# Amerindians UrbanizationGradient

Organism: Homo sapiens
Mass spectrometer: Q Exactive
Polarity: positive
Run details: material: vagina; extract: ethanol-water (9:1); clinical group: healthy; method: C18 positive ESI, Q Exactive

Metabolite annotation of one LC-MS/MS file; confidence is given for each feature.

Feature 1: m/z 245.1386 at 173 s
79.0546; 16 [C6H7+] / 93.0701; 18 [C7H9+] / 121.1014; 84 / 135.1170; 25 [C10H15+] / 139.1120; 50 [C9H15O+] / 145.1015; 15 [C11H13+] / 163.1121; 45 [C11H15O+] / 181.1226; 17 [C11H17O2+] / 227.1283; 35 [C12H19O4+] / 245.1387; 100 [precursor]
Which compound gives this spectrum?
Likely formula C12H20O5 ([M+H]+, ion C12H21O5+).
Candidates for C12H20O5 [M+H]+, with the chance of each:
  Pandangolide 1a, CC1CCCCCC(O)C(=O)C(O)CC(=O)O1: 9%
  6-[5-(carboxymethyl)oxolan-2-yl]hexanoic acid, O=C(O)CCCCCC1CCC(CC(=O)O)O1: 5%
  O=C(O)CCCCCCCC1OC(=O)CC1O: 3%
  something else: 83%

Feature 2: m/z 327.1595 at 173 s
59.0497; 22 [C3H7O+] / 99.0443; 9 [C5H7O2+] / 125.0963; 10 / 131.0494; 16 [C9H7O+] / 133.0650; 39 [C9H9O+] / 135.0806; 10 [C9H11O+] / 137.0600; 100 [C8H9O2+] / 151.0757; 17 [C9H11O2+] / 163.0757; 73 [C10H11O2+] / 295.1328; 13 [C19H19O3+]
What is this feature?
Composition C20H23O4+; not identified further.

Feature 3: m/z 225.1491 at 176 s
99.0442; 80 [C5H7O2+] / 107.0858; 26 [C8H11+] / 111.0806; 40 [C7H11O+] / 137.0964; 24 [C9H13O+] / 139.0756; 26 [C8H11O2+] / 147.1171; 27 [C11H15+] / 149.0964; 47 [C10H13O+] / 162.0077; 29 / 207.1385; 100 [C13H19O2+] / 225.1487; 52 [precursor]
Identity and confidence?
Likely formula C13H20O3 ([M+H]+, ion C13H21O3+).

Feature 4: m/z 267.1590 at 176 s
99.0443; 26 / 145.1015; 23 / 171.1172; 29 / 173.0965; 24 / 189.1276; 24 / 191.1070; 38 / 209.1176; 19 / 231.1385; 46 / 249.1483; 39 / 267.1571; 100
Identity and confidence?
No confident match or formula.

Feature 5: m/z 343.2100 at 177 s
59.0497; 61 [C3H7O+] / 95.0492; 47 [C6H7O+] / 99.0442; 80 [C5H7O2+] / 107.0858; 48 [C8H11+] / 111.0806; 81 [C7H11O+] / 125.0963; 45 / 181.0498; 47 [C9H9O4+] / 209.1172; 45 [C12H17O3+] / 289.1800; 54 [C18H25O3+] / 307.1891; 100 [C18H27O4+]
Best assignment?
Likely formula C18H30O6 ([M+H]+, ion C18H31O6+).
